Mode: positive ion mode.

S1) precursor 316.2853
316.2852 : 100.0 (C18H38NO3+ (precursor))
299.2590 : 7.4 (C18H35O3+ loss of NH3)
298.2740 : 23.6 (C18H36NO2+ loss of H2O)
281.2495 : 9.7
280.2641 : 15.8 (C18H34NO+ loss of 2 H2O)
264.2394 : 11.1
263.2364 : 45.8 (C18H31O+ loss of 2 H2O + NH3)
246.2280 : 5.9
245.2269 : 34.4 (C18H29+ loss of H9NO3)
225.1824 : 4.9
221.2254 : 7.3 (C16H29+ loss of C2H9NO3)
207.1725 : 7.1
193.1588 : 10.0
189.1639 : 7.0
183.1370 : 4.4
181.1585 : 5.4
179.1794 : 5.9
179.1440 : 6.3
175.1465 : 4.7
165.1614 : 7.1
165.1269 : 9.4 (C11H17O+ loss of C7H21NO2)
163.1479 : 7.4 (C12H19+ loss of C6H19NO3)
161.1314 : 5.6 (C12H17+ loss of C6H21NO3)
153.1275 : 5.1 (C10H17O+ loss of C8H21NO2)
151.1478 : 6.9 (C11H19+ loss of C7H19NO3)
151.1125 : 7.7 (C10H15O+ loss of C8H23NO2)
149.1315 : 5.5 (C11H17+ loss of C7H21NO3)
147.1179 : 10.1
133.1019 : 9.4 (C10H13+ loss of C8H25NO3)
125.1323 : 6.6 (C9H17+ loss of C9H21NO3)
123.1157 : 4.5 (C9H15+ loss of C9H23NO3)
121.1006 : 6.0 (C9H13+ loss of C9H25NO3)
111.1167 : 12.5 (C8H15+)
109.1022 : 4.6 (C8H13+)
107.0852 : 5.2 (C8H11+)
97.1018 : 5.6 (C7H13+)
ID: Ion formula probably C18H38NO3+. Estimated probability 0.86. Eluted at 5.6 min.

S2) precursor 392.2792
392.2793 : 100.0 (C21H39NNaO4+ (precursor))
390.2790 : 11.1
372.2625 : 6.5
356.2688 : 5.7
333.2054 : 14.5 (C18H30NaO4+ loss of C3H9N)
320.2628 : 5.2
243.1732 : 5.4 (C15H24NaO+ loss of C6H15NO3)
239.1259 : 5.8
173.1337 : 6.4
159.1176 : 4.8 (C12H15+)
147.1173 : 8.5 (C11H15+)
144.1009 : 7.6 (C7H14NO2+)
135.1117 : 5.1
131.0825 : 7.2
ID: Ion formula C21H39NNaO4+; adduct and structure open. Another ion of the same compound would help confirm this. Estimated probability 0.93. Eluted at 5.8 min.

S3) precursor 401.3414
401.3399 : 100.0 (C27H45O2+ (precursor))
384.3322 : 31.3
383.3306 : 85.2 (C27H43O+ loss of H2O)
365.3167 : 14.0
325.2895 : 16.2 (C24H37+ loss of C3H8O2)
283.2410 : 12.1 (C21H31+ loss of C6H14O2)
261.2174 : 7.4
257.2220 : 8.6
255.2095 : 17.8 (C19H27+ loss of C8H18O2)
243.2068 : 8.5
241.1922 : 7.6
219.1721 : 8.6
217.1945 : 7.8 (C16H25+ loss of C11H20O2)
216.1855 : 9.9 (C16H24+•)
215.1799 : 11.8 (C16H23+ loss of C11H22O2)
213.1648 : 12.6 (C16H21+ loss of C11H24O2)
201.1660 : 11.0
199.1689 : 7.7 (C12H23O2+)
187.1482 : 12.0 (C14H19+)
177.1633 : 8.0 (C13H21+)
175.1490 : 15.1 (C13H19+)
173.1290 : 10.9
167.1397 : 7.8
163.1477 : 12.3 (C12H19+)
161.1322 : 14.4 (C12H17+)
159.1191 : 10.5
149.1328 : 20.7 (C11H17+)
147.1169 : 17.4 (C11H15+)
145.1038 : 11.0
143.0849 : 10.5 (C11H11+)
135.1166 : 10.0 (C10H15+)
121.0990 : 17.6
119.0839 : 11.9
115.0868 : 7.4
109.1009 : 11.4 (C8H13+)
107.0852 : 9.1 (C8H11+)
ID: Ion formula C27H45O2+; adduct and structure open. Class: Steroids and steroid derivatives. Estimated probability 0.99. Eluted at 5.8 min.

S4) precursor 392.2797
392.2790 : 100.0 (C23H38NO4+ (precursor))
390.3220 : 1.2
390.2669 : 1.1
358.2811 : 1.4
357.2755 : 7.5
355.2570 : 0.9
339.2502 : 0.9 (C20H35O4+ loss of C3H3N)
335.2090 : 1.3
334.2083 : 3.5
333.2047 : 21.3 (C20H29O4+ loss of C3H9N)
249.1864 : 1.0 (C16H25O2+ loss of C7H13NO2)
231.1730 : 1.1 (C16H23O+ loss of C7H15NO3)
215.1823 : 1.4
213.1663 : 2.3
203.1787 : 1.6 (C15H23+ loss of C8H15NO4)
189.1622 : 2.3 (C14H21+)
187.1481 : 0.9 (C14H19+)
183.0656 : 2.3 (C9H11O4+)
162.1133 : 1.0 (C7H16NO3+)
161.1349 : 1.0
157.0515 : 0.8
149.0221 : 3.4 (C8H5O3+)
147.1152 : 1.4
147.0828 : 0.9
144.1011 : 1.6 (C7H14NO2+)
133.1030 : 1.3
119.0864 : 2.8 (C9H11+)
117.0703 : 1.4 (C9H9+)
105.0701 : 1.3 (C8H9+)
91.0526 : 1.2
ID: Ion formula C23H38NO4+; adduct and structure open. Class: Fatty Acyls. Estimated probability 0.95. Eluted at 5.9 min.

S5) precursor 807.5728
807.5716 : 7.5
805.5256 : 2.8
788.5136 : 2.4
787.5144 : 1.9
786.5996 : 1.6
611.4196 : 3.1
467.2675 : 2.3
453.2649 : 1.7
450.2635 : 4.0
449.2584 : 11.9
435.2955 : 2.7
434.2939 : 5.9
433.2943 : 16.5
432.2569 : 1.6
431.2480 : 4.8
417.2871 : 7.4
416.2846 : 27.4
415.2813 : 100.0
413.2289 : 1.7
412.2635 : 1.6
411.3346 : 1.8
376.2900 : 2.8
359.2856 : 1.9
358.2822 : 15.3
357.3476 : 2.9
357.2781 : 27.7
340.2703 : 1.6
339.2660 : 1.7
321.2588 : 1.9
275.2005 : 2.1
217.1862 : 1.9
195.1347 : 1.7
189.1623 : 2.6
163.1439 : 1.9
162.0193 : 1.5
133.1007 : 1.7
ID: Ion formula C48H80NaO8+; adduct and structure open. Class: Steroids and steroid derivatives. Estimated probability 1.00. Eluted at 5.9 min.

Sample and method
Source: Homo sapiens
Mass spectrometer: maXis
Study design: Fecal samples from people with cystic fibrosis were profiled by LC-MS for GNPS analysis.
Material: feces
Clinical group: cystic fibrosis
Study: CF Fecal study
MassIVE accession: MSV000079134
